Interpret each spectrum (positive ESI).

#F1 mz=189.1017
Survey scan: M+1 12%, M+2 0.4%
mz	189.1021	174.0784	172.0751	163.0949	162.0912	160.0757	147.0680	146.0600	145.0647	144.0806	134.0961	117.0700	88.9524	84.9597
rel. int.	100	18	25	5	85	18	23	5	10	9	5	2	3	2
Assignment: Ion formula C11H13N2O+; adduct and structure open. Estimated probability 1.00. Elutes at 7.0 min. Collision energy 40.
Peak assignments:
- 189.1021 = C11H13N2O+ (precursor)
- 174.0784 = C10H10N2O+•
- 172.0751 = C11H10NO+ (loss of NH3)
- 162.0912 = C10H12NO+ (loss of HCN)
- 160.0757 = C10H10NO+ (loss of CH3N)
- 147.0680 = C9H9NO+•
- 146.0600 = C9H8NO+ (loss of C2H5N)
- 145.0647 = C10H9O+ (loss of CH4N2)
- 144.0806 = C10H10N+ (loss of CH3NO)
- 134.0961 = C9H12N+ (loss of C2HNO)

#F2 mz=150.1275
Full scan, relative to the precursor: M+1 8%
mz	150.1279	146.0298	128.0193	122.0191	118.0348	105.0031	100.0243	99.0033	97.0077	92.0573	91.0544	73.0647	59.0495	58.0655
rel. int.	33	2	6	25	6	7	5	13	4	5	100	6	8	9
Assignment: Ion formula C10H16N+; adduct and structure open. Class: Benzene and substituted derivatives. Estimated probability 1.00. Elutes at 7.3 min. Collision energy 40.
Candidates, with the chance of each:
- 0.37 Benzyltrimethylammonium, C[N+](C)(C)Cc1ccccc1 as [M]+
- 0.06 Methamphetamine, CNC(C)Cc1ccccc1 as [M+H]+
- 0.57 none of these
Peak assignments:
- 150.1279 = C10H16N+ (precursor)
- 91.0544 = C7H7+ (loss of C3H9N)
- 58.0655 = C3H8N+ (loss of C7H8)

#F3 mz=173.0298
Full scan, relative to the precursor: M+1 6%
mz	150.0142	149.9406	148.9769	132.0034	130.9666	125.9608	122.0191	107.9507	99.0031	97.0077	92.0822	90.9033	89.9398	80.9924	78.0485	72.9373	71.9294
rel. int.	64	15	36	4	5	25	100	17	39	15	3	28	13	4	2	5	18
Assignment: Not annotated. Elutes at 7.4 min. Collision energy 40.

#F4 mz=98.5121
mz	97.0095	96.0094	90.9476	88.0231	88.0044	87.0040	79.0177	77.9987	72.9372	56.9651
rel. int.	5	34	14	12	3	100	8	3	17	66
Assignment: No annotation. Elutes at 6.8 min. Collision energy 40.

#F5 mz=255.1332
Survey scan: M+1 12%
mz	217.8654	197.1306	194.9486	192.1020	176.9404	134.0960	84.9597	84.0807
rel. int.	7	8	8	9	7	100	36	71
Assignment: Likely formula C12H18N2O4 ([M+H]+, ion C12H19N2O4+). Estimated probability 0.94. Elutes at 7.4 min. Collision energy 40.
Candidates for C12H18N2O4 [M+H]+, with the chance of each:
- 0.17 NC(CCCCn1cccc1C(=O)CO)C(=O)O (in silico)
- 0.83 none of these
Peak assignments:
- 192.1020 = C11H14NO2+ (loss of CH5NO2)
- 134.0960 = C9H12N+ (loss of C3H7NO4)
- 84.0807 = C5H10N+ (loss of C7H9NO4)

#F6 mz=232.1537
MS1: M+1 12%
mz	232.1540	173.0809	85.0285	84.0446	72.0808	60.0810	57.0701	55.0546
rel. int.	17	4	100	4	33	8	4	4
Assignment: Lipid: CAR 4:0 (C11H21NO4, [M+H]+). Elutes at 7.5 min. Collision energy 40.
Peak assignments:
- 232.1540 = C11H22NO4+ (precursor)
- 173.0809 = C8H13O4+ (loss of C3H9N)
- 85.0285 = C4H5O2+ (loss of C7H17NO2)
- 72.0808 = C4H10N+ (loss of C7H12O4)
- 60.0810 = C3H10N+ (loss of C8H12O4)

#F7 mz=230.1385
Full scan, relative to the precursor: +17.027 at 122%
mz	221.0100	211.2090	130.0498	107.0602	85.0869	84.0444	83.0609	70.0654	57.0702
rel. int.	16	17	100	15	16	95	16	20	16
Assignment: Ion formula C11H20NO4+; adduct and structure open. Estimated probability 0.96. Elutes at 6.9 min. Collision energy 40.
Peak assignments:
- 130.0498 = C5H8NO3+ (loss of C6H12O)
- 84.0444 = C4H6NO+ (loss of C7H14O3)
- 70.0654 = C4H8N+ (loss of C7H12O4)
- 57.0702 = C4H9+ (loss of C7H11NO4)

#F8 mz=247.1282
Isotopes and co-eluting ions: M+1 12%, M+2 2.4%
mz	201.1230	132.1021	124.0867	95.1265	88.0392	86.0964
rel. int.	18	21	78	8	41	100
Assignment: Likely formula C10H18N2O5 ([M+H]+, ion C10H19N2O5+). Estimated probability 0.95. Elutes at 7.2 min. Collision energy 40.
Candidates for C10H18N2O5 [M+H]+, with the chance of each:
- 0.13 beta-Aspartylleucine, CC(C)CC(NC(=O)CC(N)C(=O)O)C(=O)O
- 0.87 none of these
Peak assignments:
- 201.1230 = C9H17N2O3+ (loss of CH2O2)
- 132.1021 = C6H14NO2+ (loss of C4H5NO3)
- 88.0392 = C3H6NO2+ (loss of C7H13NO3)
- 86.0964 = C5H12N+ (loss of C5H7NO5)

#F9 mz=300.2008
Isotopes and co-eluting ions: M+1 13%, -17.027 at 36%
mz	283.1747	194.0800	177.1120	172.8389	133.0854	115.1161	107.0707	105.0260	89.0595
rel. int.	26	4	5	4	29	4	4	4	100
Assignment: C12H26O7, seen as [M+NH4]+; assigned to Hexaethylene glycol, OCCOCCOCCOCCOCCOCCO. Estimated probability 0.93. Elutes at 7.3 min. Collision energy 40.
Candidates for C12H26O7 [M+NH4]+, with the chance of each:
- 0.93 Hexaethylene glycol, OCCOCCOCCOCCOCCOCCO
- 0.07 none of these
Peak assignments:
- 283.1747 = C12H27O7+ (loss of NH3)
- 133.0854 = C6H13O3+ from *CCOCCOCCO
- 89.0595 = C4H9O2+ from *CCOCCO

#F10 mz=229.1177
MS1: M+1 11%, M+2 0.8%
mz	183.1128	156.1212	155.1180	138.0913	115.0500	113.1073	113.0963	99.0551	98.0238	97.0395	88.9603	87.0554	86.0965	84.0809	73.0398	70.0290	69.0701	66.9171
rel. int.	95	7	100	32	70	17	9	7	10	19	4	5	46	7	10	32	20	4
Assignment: Likely formula C10H16N2O4 ([M+H]+, ion C10H17N2O4+). Estimated probability 0.79. Elutes at 7.5 min. Collision energy 40.
Peak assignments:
- 183.1128 = C9H15N2O2+ (loss of CH2O2)
- 155.1180 = C8H15N2O+ (loss of C2H2O3)
- 138.0913 = C8H12NO+ (loss of C2H5NO3)
- 115.0500 = C4H7N2O2+ (loss of C6H10O2)
- 113.1073 = C6H13N2+ (loss of C4H4O4)
- 113.0963 = C7H13O+ (loss of C3H4N2O3)
- 99.0551 = C4H7N2O+ (loss of C6H10O3)
- 98.0238 = C4H4NO2+ (loss of C6H13NO2)
- 97.0395 = C4H5N2O+ (loss of C6H12O3)
- 87.0554 = C3H7N2O+ (loss of C7H10O3)
- 86.0965 = C5H12N+ (loss of C5H5NO4)
- 84.0809 = C5H10N+ (loss of C5H7NO4)
- 73.0398 = C2H5N2O+ (loss of C8H12O3)
- 70.0290 = C3H4NO+ (loss of C7H13NO3)
- 69.0701 = C5H9+ (loss of C5H8N2O4)

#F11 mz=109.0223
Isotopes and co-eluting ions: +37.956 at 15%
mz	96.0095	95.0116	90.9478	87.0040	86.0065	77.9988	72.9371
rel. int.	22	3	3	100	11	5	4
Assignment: No annotation. Elutes at 6.8 min. Collision energy 40.

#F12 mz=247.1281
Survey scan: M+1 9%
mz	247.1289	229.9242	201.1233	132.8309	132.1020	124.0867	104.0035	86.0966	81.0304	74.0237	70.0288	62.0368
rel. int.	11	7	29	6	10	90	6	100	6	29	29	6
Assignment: Likely formula C10H18N2O5 ([M+H]+, ion C10H19N2O5+). Estimated probability 0.97. Elutes at 6.9 min. Collision energy 40.
Candidates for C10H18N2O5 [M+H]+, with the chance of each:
- 0.13 beta-Aspartylleucine, CC(C)CC(NC(=O)CC(N)C(=O)O)C(=O)O
- 0.87 none of these
Peak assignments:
- 247.1289 = C10H19N2O5+ (precursor)
- 201.1233 = C9H17N2O3+ (loss of CH2O2)
- 132.1020 = C6H14NO2+ (loss of C4H5NO3)
- 86.0966 = C5H12N+ (loss of C5H7NO5)
- 74.0237 = C2H4NO2+ (loss of C8H15NO3)
- 70.0288 = C3H4NO+ (loss of C7H15NO4)

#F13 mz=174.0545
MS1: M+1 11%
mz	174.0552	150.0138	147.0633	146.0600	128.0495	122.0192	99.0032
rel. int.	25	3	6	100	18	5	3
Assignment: Likely formula C10H7NO2 ([M+H]+, ion C10H8NO2+). Estimated probability 0.99. Elutes at 7.6 min. Collision energy 40.
Candidates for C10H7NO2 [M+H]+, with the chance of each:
- 0.47 2-quinolinecarboxylic acid, O=C(O)c1ccc2ccccc2n1
- 0.53 none of these
Peak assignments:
- 174.0552 = C10H8NO2+ (precursor)
- 146.0600 = C9H8NO+ (loss of CO)
- 128.0495 = C9H6N+ (loss of CH2O2)

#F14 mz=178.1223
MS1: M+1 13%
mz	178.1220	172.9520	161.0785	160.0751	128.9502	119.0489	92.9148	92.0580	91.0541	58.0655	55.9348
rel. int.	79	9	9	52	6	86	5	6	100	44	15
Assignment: Ion formula C11H16NO+; adduct and structure open. Estimated probability 0.99. Elutes at 6.9 min. Collision energy 40.
Candidates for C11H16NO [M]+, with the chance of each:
- 0.40 (2-formylphenyl)methyl-trimethylazanium, C[N+](C)(C)Cc1ccccc1C=O
- 0.23 trimethyl(phenacyl)azanium, C[N+](C)(C)CC(=O)c1ccccc1
- 0.37 none of these
Peak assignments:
- 178.1220 = C11H16NO+ (precursor)
- 119.0489 = C8H7O+ (loss of C3H9N)
- 91.0541 = C7H7+ (loss of C4H9NO)
- 58.0655 = C3H8N+ (loss of C8H8O)

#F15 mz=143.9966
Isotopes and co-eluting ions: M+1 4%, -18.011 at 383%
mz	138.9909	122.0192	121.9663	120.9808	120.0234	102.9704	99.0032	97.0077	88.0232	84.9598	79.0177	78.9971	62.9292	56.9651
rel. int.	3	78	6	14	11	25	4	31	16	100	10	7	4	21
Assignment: Not annotated. Elutes at 7.1 min. Collision energy 40.

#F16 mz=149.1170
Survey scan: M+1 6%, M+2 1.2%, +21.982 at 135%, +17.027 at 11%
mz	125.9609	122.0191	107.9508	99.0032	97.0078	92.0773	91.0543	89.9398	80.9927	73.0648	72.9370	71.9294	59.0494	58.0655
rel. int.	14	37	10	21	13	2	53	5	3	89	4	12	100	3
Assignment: Likely formula C7H16O3 ([M+H]+, ion C7H17O3+). Class: Organooxygen compounds. Estimated probability 0.98. Elutes at 7.4 min. Collision energy 40.
Peak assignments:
- 73.0648 = C4H9O+ (loss of C3H8O2)
- 59.0494 = C3H7O+ (loss of C4H10O2)

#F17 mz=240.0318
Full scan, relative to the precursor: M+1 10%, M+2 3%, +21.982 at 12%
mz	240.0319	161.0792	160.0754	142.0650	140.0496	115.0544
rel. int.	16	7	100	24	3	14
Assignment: Likely formula C10H9NO4S ([M+H]+, ion C10H10NO4S+). Estimated probability 0.99. Elutes at 7.4 min. Collision energy 40.
Candidates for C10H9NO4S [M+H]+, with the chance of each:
- 0.09 Cc1cc(OS(=O)(=O)O)nc2ccccc12 (in silico)
- 0.04 quinolin-2-ylmethyl hydrogen sulfate, O=S(=O)(O)OCc1ccc2ccccc2n1 (in silico)
- 0.87 none of these
Peak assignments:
- 240.0319 = C10H10NO4S+ (precursor)
- 160.0754 = C10H10NO+ (loss of SO3)
- 142.0650 = C10H8N+ (loss of H2O4S)
- 115.0544 = C9H7+ (loss of CH3NO4S)

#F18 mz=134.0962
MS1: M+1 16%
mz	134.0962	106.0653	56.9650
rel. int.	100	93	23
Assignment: Ion formula C9H12N+; adduct and structure open. Estimated probability 1.00. Elutes at 7.3 min. Collision energy 40.
Candidates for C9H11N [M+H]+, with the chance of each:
- 0.29 1,2,3,4-Tetrahydroquinoline, c1ccc2c(c1)CCCN2
- 0.71 none of these
Peak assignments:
- 134.0962 = C9H12N+ (precursor)
- 106.0653 = C7H8N+ (loss of C2H4)

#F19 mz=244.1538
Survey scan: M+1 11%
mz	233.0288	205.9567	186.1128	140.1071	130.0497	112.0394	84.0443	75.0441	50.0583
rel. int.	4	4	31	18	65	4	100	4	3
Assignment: Ion formula C12H22NO4+; adduct and structure open. Estimated probability 0.99. Elutes at 7.3 min. Collision energy 40.
Peak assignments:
- 186.1128 = C9H16NO3+ (loss of C3H6O)
- 140.1071 = C8H14NO+ (loss of C4H8O3)
- 130.0497 = C5H8NO3+ (loss of C7H14O)
- 112.0394 = C5H6NO2+ (loss of C7H16O2)
- 84.0443 = C4H6NO+ (loss of C8H16O3)
- 75.0441 = C3H7O2+ (loss of C9H15NO2)

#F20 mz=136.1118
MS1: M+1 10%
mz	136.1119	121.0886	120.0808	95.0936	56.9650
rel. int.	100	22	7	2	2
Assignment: Ion formula C9H14N+; adduct and structure open. Estimated probability 1.00. Elutes at 7.5 min. Collision energy 40.
Peak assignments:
- 136.1119 = C9H14N+ (precursor)
- 121.0886 = C8H11N+•
- 120.0808 = C8H10N+ (loss of CH4)

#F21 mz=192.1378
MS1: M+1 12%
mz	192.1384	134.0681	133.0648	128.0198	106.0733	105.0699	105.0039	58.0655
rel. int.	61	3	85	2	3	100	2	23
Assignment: Ion formula C12H18NO+; adduct and structure open. Estimated probability 0.91. Elutes at 7.4 min. Collision energy 40.
Candidates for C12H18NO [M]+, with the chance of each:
- 0.30 (4-acetylphenyl)methyl-trimethylazanium, CC(=O)c1ccc(C[N+](C)(C)C)cc1
- 0.70 none of these
Peak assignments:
- 192.1384 = C12H18NO+ (precursor)
- 133.0648 = C9H9O+ (loss of C3H9N)
- 105.0699 = C8H9+ (loss of C4H9NO)
- 58.0655 = C3H8N+ (loss of C9H10O)

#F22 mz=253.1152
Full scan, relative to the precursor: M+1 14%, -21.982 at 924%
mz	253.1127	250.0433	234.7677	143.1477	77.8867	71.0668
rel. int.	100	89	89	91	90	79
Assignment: Unassigned. Elutes at 7.0 min. Collision energy 40.

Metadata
Species: Canis lupus familiaris
Mass spectrometer: Thermo Q Exactive Orbitrap
Material: serum
Sample: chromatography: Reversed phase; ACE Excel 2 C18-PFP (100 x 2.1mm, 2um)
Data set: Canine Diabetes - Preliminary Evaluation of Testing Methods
